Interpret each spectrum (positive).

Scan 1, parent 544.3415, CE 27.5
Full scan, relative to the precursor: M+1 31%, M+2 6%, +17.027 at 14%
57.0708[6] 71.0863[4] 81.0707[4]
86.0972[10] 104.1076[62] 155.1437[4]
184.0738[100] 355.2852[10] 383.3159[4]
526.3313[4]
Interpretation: Level 3: LPC 20:4 | C28H50NO7P | [M+H]+. The chain is known only by its carbons and double bonds. It comes off at 154 s.
Peaks: 57.0708 C4H9+; 81.0707 C6H9+; 86.0972 C5H12N+; 104.1076 C5H14NO+; 155.1437 C10H19O+; 184.0738 C5H15NO4P+; 355.2852 C21H39O4+; 383.3159 C23H43O4+

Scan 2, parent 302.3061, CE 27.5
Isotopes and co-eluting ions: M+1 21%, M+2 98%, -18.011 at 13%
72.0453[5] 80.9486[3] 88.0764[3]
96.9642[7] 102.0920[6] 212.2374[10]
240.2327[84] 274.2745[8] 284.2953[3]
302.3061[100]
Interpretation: The ion is C18H40NO2+. It comes off at 138 s.
Chance of each structure for C18H36O2 [M+NH4]+: 30% stearic acid, CCCCCCCCCCCCCCCCCC(=O)O; 70% other
Peaks: 72.0453 C3H6NO+; 102.0920 C5H12NO+; 212.2374 C14H30N+ (C4H10O2 lost); 240.2327 C15H30NO+ (C3H10O lost); 274.2745 C16H36NO2+ (C2H4 lost); 302.3061 C18H40NO2+ precursor

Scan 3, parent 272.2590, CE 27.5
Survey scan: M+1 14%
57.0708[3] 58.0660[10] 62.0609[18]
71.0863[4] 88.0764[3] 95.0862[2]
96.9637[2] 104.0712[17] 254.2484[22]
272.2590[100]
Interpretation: NAE 14:0, C16H33NO2, [M+H]+; N-acylethanolamine by its class-specific fragments. Branching and the place of the chain on the backbone are not determined. It comes off at 170 s.
Peaks: 57.0708 C4H9+; 58.0660 C3H8N+; 62.0609 C2H8NO+; 71.0863 C5H11+; 88.0764 C4H10NO+; 95.0862 C7H11+; 104.0712 C4H10NO2+; 254.2484 C16H32NO+ (H2O lost); 272.2590 C16H34NO2+ precursor

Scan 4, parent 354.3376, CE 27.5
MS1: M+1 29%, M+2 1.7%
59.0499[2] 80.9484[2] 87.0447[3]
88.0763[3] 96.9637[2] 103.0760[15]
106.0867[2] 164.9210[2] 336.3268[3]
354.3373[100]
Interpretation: The ion is C22H44NO2+. It comes off at 124 s.
Peaks: 59.0499 C3H7O+; 87.0447 C4H7O2+; 88.0763 C4H10NO+; 103.0760 C5H11O2+; 106.0867 C4H12NO2+; 336.3268 C22H42NO+ (H2O lost); 354.3373 C22H44NO2+ precursor

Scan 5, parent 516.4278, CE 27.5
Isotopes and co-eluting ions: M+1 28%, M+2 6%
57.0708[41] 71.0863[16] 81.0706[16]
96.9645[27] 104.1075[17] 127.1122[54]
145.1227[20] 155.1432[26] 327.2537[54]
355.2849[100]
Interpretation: C29H58NO6+; most likely C29H54O6 as [M+NH4]+. No structure assigned. Class: Glycerolipids. It comes off at 132 s.
Peaks: 57.0708 C4H9+; 71.0863 C5H11+; 81.0706 C6H9+; 127.1122 C8H15O+; 145.1227 C8H17O2+; 155.1432 C10H19O+; 327.2537 C19H35O4+; 355.2849 C21H39O4+

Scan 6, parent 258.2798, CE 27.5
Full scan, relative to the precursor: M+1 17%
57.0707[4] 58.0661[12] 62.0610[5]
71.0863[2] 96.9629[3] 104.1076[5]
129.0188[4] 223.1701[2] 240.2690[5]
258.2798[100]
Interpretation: The ion is C16H36NO+. It comes off at 131 s.
Peaks: 57.0707 C4H9+; 58.0661 C3H8N+; 62.0610 C2H8NO+; 71.0863 C5H11+; 104.1076 C5H14NO+; 240.2690 C16H34N+ (H2O lost); 258.2798 C16H36NO+ precursor

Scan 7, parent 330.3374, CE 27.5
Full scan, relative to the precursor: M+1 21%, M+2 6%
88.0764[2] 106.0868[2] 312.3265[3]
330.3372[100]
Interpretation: The ion is C20H44NO2+. It comes off at 165 s.
Peaks: 312.3265 C20H42NO+ (H2O lost); 330.3372 C20H44NO2+ precursor

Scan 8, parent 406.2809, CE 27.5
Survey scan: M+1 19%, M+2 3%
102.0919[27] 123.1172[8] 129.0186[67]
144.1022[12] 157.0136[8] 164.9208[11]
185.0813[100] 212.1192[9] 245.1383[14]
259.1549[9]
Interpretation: The ion is C20H40NO7+. Class: Carboxylic acids and derivatives. It comes off at 155 s.
Peaks: 123.1172 C9H15+; 129.0186 C5H5O4+; 157.0136 C6H5O5+; 185.0813 C9H13O4+; 245.1383 C12H21O5+; 259.1549 C13H23O5+

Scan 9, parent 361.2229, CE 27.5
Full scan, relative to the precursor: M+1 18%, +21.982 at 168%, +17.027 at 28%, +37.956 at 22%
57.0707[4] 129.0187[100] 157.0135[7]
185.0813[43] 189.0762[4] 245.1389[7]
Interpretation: C18H32O7, seen as [M+H]+. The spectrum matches Tributyl citrate, CCCCOC(=O)CC(O)(CC(=O)OCCCC)C(=O)OCCCC (MSI level 2). Compound class: Carboxylic acids and derivatives. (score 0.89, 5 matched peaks). It comes off at 150 s.
Peaks: 57.0707 C4H9+; 129.0187 C5H5O4+; 157.0135 C6H5O5+; 185.0813 C9H13O4+

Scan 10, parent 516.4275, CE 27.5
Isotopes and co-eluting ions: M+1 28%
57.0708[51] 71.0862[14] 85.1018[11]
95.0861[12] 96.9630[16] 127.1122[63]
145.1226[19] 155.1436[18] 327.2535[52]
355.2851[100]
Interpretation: C29H58NO6+; most likely C29H54O6 as [M+NH4]+. No structure assigned. Class: Glycerolipids. It comes off at 154 s.
Peaks: 57.0708 C4H9+; 71.0862 C5H11+; 85.1018 C6H13+; 95.0861 C7H11+; 127.1122 C8H15O+; 145.1226 C8H17O2+; 155.1436 C10H19O+; 327.2535 C19H35O4+; 355.2851 C21H39O4+

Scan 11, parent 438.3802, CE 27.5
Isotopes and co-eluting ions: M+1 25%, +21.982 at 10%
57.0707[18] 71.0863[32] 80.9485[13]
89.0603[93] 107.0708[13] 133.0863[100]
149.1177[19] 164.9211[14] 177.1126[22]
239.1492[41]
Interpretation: C23H52NO6+; most likely C23H48O6 as [M+NH4]+. No structure assigned. Class: Organooxygen compounds. It comes off at 168 s.
Chance of each structure for C23H48O6 [M+NH4]+: 30% 2-[2-[2-[2-(2-tridecoxyethoxy)ethoxy]ethoxy]ethoxy]ethanol, CCCCCCCCCCCCCOCCOCCOCCOCCOCCO; 7% CCCCCCCCCCCC(C)OCCOCCOCCOCCOCCO (in silico); 63% other
Peaks: 57.0707 C4H9+; 71.0863 C5H11+; 107.0708 C4H11O3+; 149.1177 C7H17O3+; 239.1492 C10H23O6+

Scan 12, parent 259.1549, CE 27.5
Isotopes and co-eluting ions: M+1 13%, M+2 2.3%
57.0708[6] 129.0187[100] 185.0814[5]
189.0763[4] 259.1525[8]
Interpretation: C13H23O5+; most likely C13H22O5 as [M+H]+. No structure assigned. Class: Keto acids and derivatives. It comes off at 133 s.
Chance of each structure for C13H22O5 [M+H]+: 9% bis(2-methylpropyl) 3-oxopentanedioate, CC(C)COC(=O)CC(=O)CC(=O)OCC(C)C; 8% dibutyl 3-oxopentanedioate, CCCCOC(=O)CC(=O)CC(=O)OCCCC; 6% dibutyl 2-acetylpropanedioate, CCCCOC(=O)C(C(C)=O)C(=O)OCCCC; 5% bis(2-methylpropyl) 2-acetylpropanedioate, CC(=O)C(C(=O)OCC(C)C)C(=O)OCC(C)C; 72% other
Peaks: 57.0708 C4H9+; 129.0187 C5H5O4+; 185.0814 C9H13O4+ (C4H10O lost); 259.1525 C13H23O5+ precursor

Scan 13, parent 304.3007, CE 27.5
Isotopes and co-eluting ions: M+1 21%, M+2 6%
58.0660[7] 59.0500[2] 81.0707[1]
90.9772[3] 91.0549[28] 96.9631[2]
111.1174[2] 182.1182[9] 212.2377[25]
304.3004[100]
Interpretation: [M]+ of C21H38N: Benzododecinium, CCCCCCCCCCCC[N+](C)(C)Cc1ccccc1, or an isomer much like it. Class: Benzene and substituted derivatives. It comes off at 165 s.
Chance of each structure for C21H38N [M]+: 99% Benzododecinium, CCCCCCCCCCCC[N+](C)(C)Cc1ccccc1; 1% other
Peaks: 58.0660 C3H8N+; 81.0707 C6H9+; 91.0549 C7H7+; 111.1174 C8H15+; 212.2377 C14H30N+ (C7H8 lost); 304.3004 C21H38N+ precursor

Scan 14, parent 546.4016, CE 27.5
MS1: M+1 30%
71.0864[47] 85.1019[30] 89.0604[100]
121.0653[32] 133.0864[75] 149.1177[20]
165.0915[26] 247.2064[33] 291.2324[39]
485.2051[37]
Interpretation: C29H56NO8+; most likely C29H52O8 as [M+NH4]+. No structure assigned. Class: Phenol ethers. It comes off at 150 s.
Chance of each structure for C29H52O8 [M+NH4]+: 49% CCCCCCCCCc1ccc(OCCOCCOCCOCCOCCOCCOCCO)cc1; 6% CCCCCCC(C)(C)c1ccc(OCCOCCOCCOCCOCCOCCOCCO)cc1; 5% CCC(C)CCC(CC)c1ccc(OCCOCCOCCOCCOCCOCCOCCO)cc1; 3% CC(C)CCCCCCc1ccc(OCCOCCOCCOCCOCCOCCOCCO)cc1; 37% other
Peaks: 71.0864 C5H11+; 85.1019 C6H13+; 121.0653 C8H9O+; 149.1177 C7H17O3+; 165.0915 C10H13O2+; 247.2064 C17H27O+; 291.2324 C19H31O2+

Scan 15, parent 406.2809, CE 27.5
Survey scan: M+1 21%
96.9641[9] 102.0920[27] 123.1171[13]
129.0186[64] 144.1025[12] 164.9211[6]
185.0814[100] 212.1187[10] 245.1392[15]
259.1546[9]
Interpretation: The ion is C20H40NO7+. Class: Carboxylic acids and derivatives. It comes off at 144 s.
Peaks: 123.1171 C9H15+; 129.0186 C5H5O4+; 185.0814 C9H13O4+; 245.1392 C12H21O5+; 259.1546 C13H23O5+

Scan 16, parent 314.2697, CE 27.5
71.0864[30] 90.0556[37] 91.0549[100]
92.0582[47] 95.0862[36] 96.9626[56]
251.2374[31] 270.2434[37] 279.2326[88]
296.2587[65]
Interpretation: C18H36NO3+; most likely C18H35NO3 as [M+H]+. No structure assigned. It comes off at 124 s.
Peaks: 71.0864 C5H11+; 90.0556 C3H8NO2+; 91.0549 C7H7+; 95.0862 C7H11+; 251.2374 C17H31O+ (CH5NO2 lost); 270.2434 C16H32NO2+ (C2H4O lost); 279.2326 C18H31O2+ (H2O + NH3 lost); 296.2587 C18H34NO2+ (H2O lost)

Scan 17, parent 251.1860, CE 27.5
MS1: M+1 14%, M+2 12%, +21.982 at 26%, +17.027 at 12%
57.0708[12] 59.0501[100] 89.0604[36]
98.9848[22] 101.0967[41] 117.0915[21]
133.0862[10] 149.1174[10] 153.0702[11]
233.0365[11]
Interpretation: C12H27O5+; most likely C12H26O5 as [M+H]+. No structure assigned. It comes off at 135 s.
Peaks: 57.0708 C4H9+; 59.0501 C3H7O+; 89.0604 C4H9O2+; 101.0967 C6H13O+; 117.0915 C6H13O2+; 133.0862 C6H13O3+; 149.1174 C7H17O3+

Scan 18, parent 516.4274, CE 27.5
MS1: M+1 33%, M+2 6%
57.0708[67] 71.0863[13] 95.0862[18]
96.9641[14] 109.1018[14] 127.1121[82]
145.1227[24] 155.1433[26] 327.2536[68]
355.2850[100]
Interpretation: The ion is C29H58NO6+. Class: Glycerolipids. It comes off at 143 s.
Peaks: 57.0708 C4H9+; 71.0863 C5H11+; 95.0862 C7H11+; 109.1018 C8H13+; 127.1121 C8H15O+; 145.1227 C8H17O2+; 155.1433 C10H19O+; 327.2536 C19H35O4+; 355.2850 C21H39O4+

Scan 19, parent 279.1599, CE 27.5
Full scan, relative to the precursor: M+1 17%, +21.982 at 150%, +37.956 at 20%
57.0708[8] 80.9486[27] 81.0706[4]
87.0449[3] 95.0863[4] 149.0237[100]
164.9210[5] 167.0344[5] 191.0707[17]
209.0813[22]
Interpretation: C16H23O4+; most likely C16H22O4 as [M+H]+. No structure assigned. Class: Benzene and substituted derivatives. It comes off at 121 s.
Chance of each structure for C16H22O4 [M+H]+: 6% 2-O-pentan-2-yl 1-O-propyl benzene-1,2-dicarboxylate, CCCOC(=O)c1ccccc1C(=O)OC(C)CCC; 4% Dibutyl phthalate, CCCCOC(=O)c1ccccc1C(=O)OCCCC; 3% Diisobutyl phthalate, CC(C)COC(=O)c1ccccc1C(=O)OCC(C)C; 87% other
Peaks: 57.0708 C4H9+; 149.0237 C8H5O3+; 167.0344 C8H7O4+; 191.0707 C11H11O3+ (C5H12O lost); 209.0813 C11H13O4+ (C5H10 lost)

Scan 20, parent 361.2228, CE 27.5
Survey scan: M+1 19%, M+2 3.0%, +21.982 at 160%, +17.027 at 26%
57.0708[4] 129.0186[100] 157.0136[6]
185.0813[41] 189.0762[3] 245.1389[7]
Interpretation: [M+H]+ of Tributyl citrate (C18H32O7); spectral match. O=C(OCCCC)C(O)(CC(=O)OCCCC)CC(=O)OCCCC. Class: Organic acids and derivatives > Carboxylic acids and derivatives. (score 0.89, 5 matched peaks). It comes off at 160 s.
Peaks: 57.0708 C4H9+; 129.0186 C5H5O4+; 157.0136 C6H5O5+; 185.0813 C9H13O4+

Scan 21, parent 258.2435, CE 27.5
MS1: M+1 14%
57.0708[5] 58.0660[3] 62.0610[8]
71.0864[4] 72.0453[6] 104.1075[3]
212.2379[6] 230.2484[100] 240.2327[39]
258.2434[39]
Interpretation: C15H32NO2+; most likely C15H31NO2 as [M+H]+. No structure assigned. Class: Carboxylic acids and derivatives. It comes off at 150 s.
Chance of each structure for C15H31NO2 [M+H]+: 20% CCCCCCCCCCCCN(C=O)CCO (in silico); 80% other
Peaks: 57.0708 C4H9+; 62.0610 C2H8NO+; 72.0453 C3H6NO+; 212.2379 C14H30N+ (CH2O2 lost); 230.2484 C14H32NO+ (CO lost); 240.2327 C15H30NO+ (H2O lost); 258.2434 C15H32NO2+ precursor

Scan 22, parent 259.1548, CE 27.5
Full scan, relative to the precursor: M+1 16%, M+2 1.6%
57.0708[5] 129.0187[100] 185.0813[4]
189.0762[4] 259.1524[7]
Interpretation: C13H23O5+; most likely C13H22O5 as [M+H]+. No structure assigned. Class: Keto acids and derivatives. It comes off at 164 s.
Chance of each structure for C13H22O5 [M+H]+: 9% bis(2-methylpropyl) 3-oxopentanedioate, CC(C)COC(=O)CC(=O)CC(=O)OCC(C)C; 8% dibutyl 3-oxopentanedioate, CCCCOC(=O)CC(=O)CC(=O)OCCCC; 6% dibutyl 2-acetylpropanedioate, CCCCOC(=O)C(C(C)=O)C(=O)OCCCC; 5% bis(2-methylpropyl) 2-acetylpropanedioate, CC(=O)C(C(=O)OCC(C)C)C(=O)OCC(C)C; 72% other
Peaks: 57.0708 C4H9+; 129.0187 C5H5O4+; 185.0813 C9H13O4+ (C4H10O lost); 189.0762 C8H13O5+ (C5H10 lost); 259.1524 C13H23O5+ precursor

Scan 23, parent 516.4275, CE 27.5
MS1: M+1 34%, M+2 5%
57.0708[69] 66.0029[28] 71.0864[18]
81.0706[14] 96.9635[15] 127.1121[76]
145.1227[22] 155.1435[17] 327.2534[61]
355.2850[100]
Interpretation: C29H58NO6+; most likely C29H54O6 as [M+NH4]+. No structure assigned. Class: Glycerolipids. It comes off at 164 s.
Peaks: 57.0708 C4H9+; 71.0864 C5H11+; 81.0706 C6H9+; 127.1121 C8H15O+; 145.1227 C8H17O2+; 155.1435 C10H19O+; 327.2534 C19H35O4+; 355.2850 C21H39O4+

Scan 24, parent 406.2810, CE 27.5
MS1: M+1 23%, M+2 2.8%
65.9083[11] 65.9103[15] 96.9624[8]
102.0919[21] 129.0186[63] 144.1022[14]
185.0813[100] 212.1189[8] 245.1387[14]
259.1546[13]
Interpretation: The ion is C20H40NO7+. Class: Carboxylic acids and derivatives. It comes off at 166 s.
Peaks: 129.0186 C5H5O4+; 185.0813 C9H13O4+; 245.1387 C12H21O5+; 259.1546 C13H23O5+

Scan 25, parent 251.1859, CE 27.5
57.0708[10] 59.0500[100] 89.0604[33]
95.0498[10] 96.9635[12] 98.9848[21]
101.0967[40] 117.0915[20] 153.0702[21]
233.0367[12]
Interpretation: C12H27O5+; most likely C12H26O5 as [M+H]+. No structure assigned. It comes off at 167 s.
Peaks: 57.0708 C4H9+; 59.0500 C3H7O+; 89.0604 C4H9O2+; 95.0498 C6H7O+; 101.0967 C6H13O+; 117.0915 C6H13O2+

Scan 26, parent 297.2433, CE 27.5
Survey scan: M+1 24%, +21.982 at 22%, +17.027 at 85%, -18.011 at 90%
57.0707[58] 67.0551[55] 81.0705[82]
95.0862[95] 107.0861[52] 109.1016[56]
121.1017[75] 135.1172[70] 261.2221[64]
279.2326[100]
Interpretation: The ion is C18H33O3+. It comes off at 122 s.
Peaks: 57.0707 C4H9+; 67.0551 C5H7+; 81.0705 C6H9+; 95.0862 C7H11+; 107.0861 C8H11+; 109.1016 C8H13+; 121.1017 C9H13+; 135.1172 C10H15+; 261.2221 C18H29O+ (2 H2O lost); 279.2326 C18H31O2+ (H2O lost)

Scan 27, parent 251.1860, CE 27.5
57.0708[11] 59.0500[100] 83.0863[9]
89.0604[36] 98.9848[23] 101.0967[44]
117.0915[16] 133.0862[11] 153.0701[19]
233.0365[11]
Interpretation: C12H27O5+; most likely C12H26O5 as [M+H]+. No structure assigned. It comes off at 156 s.
Peaks: 57.0708 C4H9+; 59.0500 C3H7O+; 83.0863 C6H11+; 89.0604 C4H9O2+; 101.0967 C6H13O+; 117.0915 C6H13O2+; 133.0862 C6H13O3+

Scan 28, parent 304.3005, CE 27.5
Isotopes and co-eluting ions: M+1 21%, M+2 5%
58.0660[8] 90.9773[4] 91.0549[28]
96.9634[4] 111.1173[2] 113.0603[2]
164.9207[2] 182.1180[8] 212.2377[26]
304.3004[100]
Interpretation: [M]+ of C21H38N: Benzododecinium, CCCCCCCCCCCC[N+](C)(C)Cc1ccccc1, or an isomer much like it. Class: Benzene and substituted derivatives. It comes off at 143 s.
Chance of each structure for C21H38N [M]+: 98% Benzododecinium, CCCCCCCCCCCC[N+](C)(C)Cc1ccccc1; 2% other
Peaks: 58.0660 C3H8N+; 91.0549 C7H7+; 111.1173 C8H15+; 212.2377 C14H30N+ (C7H8 lost); 304.3004 C21H38N+ precursor

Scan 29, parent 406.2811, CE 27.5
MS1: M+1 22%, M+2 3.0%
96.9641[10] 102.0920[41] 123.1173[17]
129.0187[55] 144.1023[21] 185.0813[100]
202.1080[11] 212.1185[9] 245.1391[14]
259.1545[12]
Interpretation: The ion is C20H40NO7+. Class: Carboxylic acids and derivatives. It comes off at 123 s.
Peaks: 123.1173 C9H15+; 129.0187 C5H5O4+; 185.0813 C9H13O4+; 202.1080 C9H16NO4+; 245.1391 C12H21O5+; 259.1545 C13H23O5+

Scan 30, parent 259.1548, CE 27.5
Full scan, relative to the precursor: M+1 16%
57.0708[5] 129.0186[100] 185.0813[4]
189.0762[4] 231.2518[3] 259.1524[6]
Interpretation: C13H23O5+; most likely C13H22O5 as [M+H]+. No structure assigned. Class: Keto acids and derivatives. It comes off at 154 s.
Chance of each structure for C13H22O5 [M+H]+: 9% bis(2-methylpropyl) 3-oxopentanedioate, CC(C)COC(=O)CC(=O)CC(=O)OCC(C)C; 8% dibutyl 3-oxopentanedioate, CCCCOC(=O)CC(=O)CC(=O)OCCCC; 6% dibutyl 2-acetylpropanedioate, CCCCOC(=O)C(C(C)=O)C(=O)OCCCC; 5% bis(2-methylpropyl) 2-acetylpropanedioate, CC(=O)C(C(=O)OCC(C)C)C(=O)OCC(C)C; 72% other
Peaks: 57.0708 C4H9+; 129.0186 C5H5O4+; 259.1524 C13H23O5+ precursor

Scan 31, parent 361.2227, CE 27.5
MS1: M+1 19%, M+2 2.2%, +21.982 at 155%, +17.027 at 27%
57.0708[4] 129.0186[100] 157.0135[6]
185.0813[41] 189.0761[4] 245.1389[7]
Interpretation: Putatively Tributyl citrate (C18H32O7, [M+H]+): CCCCOC(=O)CC(O)(CC(=O)OCCCC)C(=O)OCCCC. Class: Carboxylic acids and derivatives. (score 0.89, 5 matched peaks). It comes off at 171 s.
Peaks: 57.0708 C4H9+; 129.0186 C5H5O4+; 157.0135 C6H5O5+; 185.0813 C9H13O4+

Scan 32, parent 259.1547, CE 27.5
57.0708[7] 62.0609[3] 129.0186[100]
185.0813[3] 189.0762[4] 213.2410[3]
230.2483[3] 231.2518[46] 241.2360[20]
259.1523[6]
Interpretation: C13H23O5+; most likely C13H22O5 as [M+H]+. No structure assigned. Class: Keto acids and derivatives. It comes off at 143 s.
Chance of each structure for C13H22O5 [M+H]+: 6% bis(2-methylpropyl) 3-oxopentanedioate, CC(C)COC(=O)CC(=O)CC(=O)OCC(C)C; 5% dibutyl 2-acetylpropanedioate, CCCCOC(=O)C(C(C)=O)C(=O)OCCCC; 3% dibutyl 3-oxopentanedioate, CCCCOC(=O)CC(=O)CC(=O)OCCCC; 86% other
Peaks: 57.0708 C4H9+; 129.0186 C5H5O4+; 259.1523 C13H23O5+ precursor

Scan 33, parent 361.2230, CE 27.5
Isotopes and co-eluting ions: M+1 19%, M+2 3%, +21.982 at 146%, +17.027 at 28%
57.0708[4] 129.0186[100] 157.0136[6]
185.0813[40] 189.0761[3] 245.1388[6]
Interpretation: Level 2: Tributyl citrate | C18H32O7 | [M+H]+ | O=C(CC(O)(CC(=O)OCCCC)C(=O)OCCCC)OCCCC A positional isomer or stereoisomer could give the same spectrum. Belongs to Carboxylic acids and derivatives. It comes off at 128 s.
Peaks: 57.0708 C4H9+; 129.0186 C5H5O4+; 157.0136 C6H5O5+; 185.0813 C9H13O4+

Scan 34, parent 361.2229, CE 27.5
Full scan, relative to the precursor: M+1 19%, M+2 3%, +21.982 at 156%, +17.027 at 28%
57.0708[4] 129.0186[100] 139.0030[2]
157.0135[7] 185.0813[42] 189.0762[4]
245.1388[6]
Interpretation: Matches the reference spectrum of Tributyl citrate. Formula C18H32O7, ion [M+H]+, structure CCCCOC(=O)CC(O)(CC(=O)OCCCC)C(=O)OCCCC. Class: Organic acids and derivatives / Carboxylic acids and derivatives. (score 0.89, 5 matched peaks). It comes off at 139 s.
Peaks: 57.0708 C4H9+; 129.0186 C5H5O4+; 157.0135 C6H5O5+; 185.0813 C9H13O4+

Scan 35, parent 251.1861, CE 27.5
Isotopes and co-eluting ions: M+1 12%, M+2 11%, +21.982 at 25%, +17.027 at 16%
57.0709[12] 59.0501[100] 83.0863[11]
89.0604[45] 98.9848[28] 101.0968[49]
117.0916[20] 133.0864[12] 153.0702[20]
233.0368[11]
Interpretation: C12H27O5+; most likely C12H26O5 as [M+H]+. No structure assigned. It comes off at 145 s.
Peaks: 57.0709 C4H9+; 59.0501 C3H7O+; 83.0863 C6H11+; 89.0604 C4H9O2+; 101.0968 C6H13O+; 117.0916 C6H13O2+; 133.0864 C6H13O3+

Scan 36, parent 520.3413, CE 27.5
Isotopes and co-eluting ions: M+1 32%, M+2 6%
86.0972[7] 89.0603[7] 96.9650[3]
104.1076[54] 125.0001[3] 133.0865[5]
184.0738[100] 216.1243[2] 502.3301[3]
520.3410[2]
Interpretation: Lipid: LPC 18:2 (C26H50NO7P, [M+H]+). Double-bond position and branching are not determined. It comes off at 170 s.
Peaks: 86.0972 C5H12N+; 104.1076 C5H14NO+; 184.0738 C5H15NO4P+; 520.3410 C26H51NO7P+ precursor

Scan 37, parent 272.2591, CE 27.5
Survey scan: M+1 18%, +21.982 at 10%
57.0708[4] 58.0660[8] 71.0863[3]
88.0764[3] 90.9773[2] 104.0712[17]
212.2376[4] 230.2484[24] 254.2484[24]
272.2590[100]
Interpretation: The ion is C16H34NO2+. It comes off at 158 s.
Chance of each structure for C16H33NO2 [M+H]+: 7% N-dodecyl-N-(2-hydroxyethyl)acetamide, CCCCCCCCCCCCN(CCO)C(C)=O; 6% 2-(Dodecyldimethylammonio)acetate, CCCCCCCCCCCC[N+](C)(C)CC(=O)[O-]; 87% other
Peaks: 57.0708 C4H9+; 58.0660 C3H8N+; 71.0863 C5H11+; 88.0764 C4H10NO+; 104.0712 C4H10NO2+; 212.2376 C14H30N+ (C2H4O2 lost); 230.2484 C14H32NO+ (C2H2O lost); 254.2484 C16H32NO+ (H2O lost); 272.2590 C16H34NO2+ precursor

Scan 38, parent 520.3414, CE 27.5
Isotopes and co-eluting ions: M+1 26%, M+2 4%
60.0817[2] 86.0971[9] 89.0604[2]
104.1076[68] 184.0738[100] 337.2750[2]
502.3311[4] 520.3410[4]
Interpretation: lysophosphatidylcholine; LPC 18:2; C26H50NO7P; [M+H]+. It comes off at 158 s.
Peaks: 86.0971 C5H12N+; 104.1076 C5H14NO+; 184.0738 C5H15NO4P+; 502.3311 C26H49NO6P+ (H2O lost); 520.3410 C26H51NO7P+ precursor

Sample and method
Source: Homo sapiens
Acquired on: Thermo Q Exactive Orbitrap
Material: adipose tissue
Clinical group: healthy
Extract: acetonitrile phase (polar lipids)
This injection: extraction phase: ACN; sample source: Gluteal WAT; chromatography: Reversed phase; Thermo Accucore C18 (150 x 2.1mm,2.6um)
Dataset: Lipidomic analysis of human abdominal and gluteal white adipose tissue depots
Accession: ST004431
